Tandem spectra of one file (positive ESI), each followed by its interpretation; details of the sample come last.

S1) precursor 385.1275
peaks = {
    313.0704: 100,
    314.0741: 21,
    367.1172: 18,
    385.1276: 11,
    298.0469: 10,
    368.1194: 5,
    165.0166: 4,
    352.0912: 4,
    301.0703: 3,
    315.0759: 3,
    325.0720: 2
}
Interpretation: Ion C21H21O7+, likely [M+H]+ of C21H20O7; structure open. Likely class: Isoflavonoids. (p = 0.99). tR 4.4 min.
Peaks: m/z 165.0166 C8H5O4+; m/z 298.0469 C16H10O6+•; m/z 313.0704 C17H13O6+ (loss of C4H8O); m/z 367.1172 C21H19O6+ (loss of H2O); m/z 385.1276 C21H21O7+ precursor

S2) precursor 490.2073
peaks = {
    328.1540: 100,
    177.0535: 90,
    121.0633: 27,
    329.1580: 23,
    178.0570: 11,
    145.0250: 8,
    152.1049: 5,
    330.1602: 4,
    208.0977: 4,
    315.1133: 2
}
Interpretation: Ion C25H32NO9+, likely [M+H]+ of C25H31NO9; structure open. (p = 0.99). tR 4.0 min.
Peaks: m/z 121.0633 C8H9O+; m/z 152.1049 C9H14NO+; m/z 177.0535 C10H9O3+; m/z 328.1540 C19H22NO4+ (loss of C6H10O5)

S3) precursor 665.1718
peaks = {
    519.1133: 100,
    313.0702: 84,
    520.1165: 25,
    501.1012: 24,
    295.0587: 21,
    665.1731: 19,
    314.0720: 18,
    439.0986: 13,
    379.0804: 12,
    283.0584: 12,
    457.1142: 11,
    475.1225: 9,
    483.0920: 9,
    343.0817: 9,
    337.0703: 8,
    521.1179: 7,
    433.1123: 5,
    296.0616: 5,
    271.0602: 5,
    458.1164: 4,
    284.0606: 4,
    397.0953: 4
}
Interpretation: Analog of Vitexin-2''-O-rhamnoside (CC1OC(OC2C(c3c(O)cc(O)c4c(=O)cc(-c5ccc(O)cc5)oc34)OC(CO)C(O)C2O)C(O)C(O)C1O); mass difference +86.0004, +C3H2O3. Formula C30H32O17, [M+H]+. The scaffold is a hypothesis. tR 3.9 min.
Peaks: m/z 271.0602 C15H11O5+; m/z 283.0584 C16H11O5+; m/z 295.0587 C17H11O5+; m/z 313.0702 C17H13O6+; m/z 337.0703 C19H13O6+; m/z 343.0817 C18H15O7+; m/z 379.0804 C21H15O7+; m/z 397.0953 C14H21O13+; m/z 433.1123 C21H21O10+; m/z 501.1012 C24H21O12+ (loss of C6H12O5); m/z 519.1133 C24H23O13+ (loss of C6H10O4); m/z 665.1731 C30H33O17+ precursor

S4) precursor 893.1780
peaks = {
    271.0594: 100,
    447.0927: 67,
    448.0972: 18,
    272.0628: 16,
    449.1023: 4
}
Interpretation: Ion formula C42H37O22+; adduct and structure open. (p = 0.99). tR 4.1 min.
Peaks: m/z 271.0594 C15H11O5+

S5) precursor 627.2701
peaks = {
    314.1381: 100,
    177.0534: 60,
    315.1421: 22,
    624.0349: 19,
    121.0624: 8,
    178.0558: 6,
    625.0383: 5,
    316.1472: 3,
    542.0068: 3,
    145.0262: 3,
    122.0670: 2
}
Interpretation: Ion formula C36H39N2O8+; adduct and structure open. (p = 1.00). tR 4.4 min.
Peaks: m/z 177.0534 C10H9O3+; m/z 314.1381 C18H20NO4+

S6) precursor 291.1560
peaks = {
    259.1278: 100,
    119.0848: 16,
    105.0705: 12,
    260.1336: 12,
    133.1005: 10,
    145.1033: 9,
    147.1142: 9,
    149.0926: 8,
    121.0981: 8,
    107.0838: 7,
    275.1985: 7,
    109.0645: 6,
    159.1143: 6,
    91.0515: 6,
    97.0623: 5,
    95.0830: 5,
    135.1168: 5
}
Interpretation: Ion C15H24NaO4+, likely [M+Na]+ of C15H24O4; structure open. (p = 0.94). tR 5.0 min.
Peaks: m/z 97.0623 C4H10NaO+ (loss of C11H14O3); m/z 105.0705 C8H9+ (loss of C7H15NaO4); m/z 107.0838 C8H11+ (loss of C7H13NaO4); m/z 109.0645 C7H9O+ (loss of C8H15NaO3); m/z 119.0848 C9H11+ (loss of C6H13NaO4); m/z 133.1005 C10H13+ (loss of C5H11NaO4); m/z 135.1168 C10H15+ (loss of C5H9NaO4); m/z 149.0926 C8H14NaO+ (loss of C7H10O3); m/z 259.1278 C14H20NaO3+ (loss of CH4O)

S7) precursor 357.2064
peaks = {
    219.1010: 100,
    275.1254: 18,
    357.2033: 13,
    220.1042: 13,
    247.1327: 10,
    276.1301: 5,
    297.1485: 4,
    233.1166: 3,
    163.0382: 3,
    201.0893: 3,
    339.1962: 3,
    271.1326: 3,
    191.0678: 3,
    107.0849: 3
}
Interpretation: Ion formula C22H29O4+; adduct and structure open. (p = 1.00). tR 5.3 min.
Peaks: m/z 219.1010 C13H15O3+ (loss of C9H14O); m/z 247.1327 C15H19O3+ (loss of C7H10O); m/z 275.1254 C16H19O4+ (loss of C6H10); m/z 297.1485 C19H21O3+ (loss of C3H8O); m/z 357.2033 C22H29O4+ precursor

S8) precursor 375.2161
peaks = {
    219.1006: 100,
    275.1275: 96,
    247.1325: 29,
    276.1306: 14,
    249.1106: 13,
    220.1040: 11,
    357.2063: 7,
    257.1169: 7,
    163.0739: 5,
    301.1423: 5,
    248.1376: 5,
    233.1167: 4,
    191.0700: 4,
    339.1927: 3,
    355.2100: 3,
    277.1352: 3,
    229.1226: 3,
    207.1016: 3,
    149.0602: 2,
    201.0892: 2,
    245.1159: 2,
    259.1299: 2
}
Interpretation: Ion formula C22H31O5+; adduct and structure open. (p = 0.97). tR 5.2 min.
Peaks: m/z 163.0739 C10H11O2+; m/z 219.1006 C13H15O3+ (loss of C9H16O2); m/z 233.1167 C14H17O3+ (loss of C8H14O2); m/z 247.1325 C15H19O3+ (loss of C7H12O2); m/z 249.1106 C14H17O4+ (loss of C8H14O); m/z 257.1169 C16H17O3+ (loss of C6H14O2); m/z 275.1275 C16H19O4+ (loss of C6H12O); m/z 301.1423 C18H21O4+ (loss of C4H10O); m/z 357.2063 C22H29O4+ (loss of H2O)

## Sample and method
Source given for the study: food metagenome
Instrument: maXis
Sample: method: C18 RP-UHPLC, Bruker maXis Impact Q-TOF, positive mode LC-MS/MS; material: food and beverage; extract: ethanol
Study: Global Foodomics dataset 3500
Tags: food
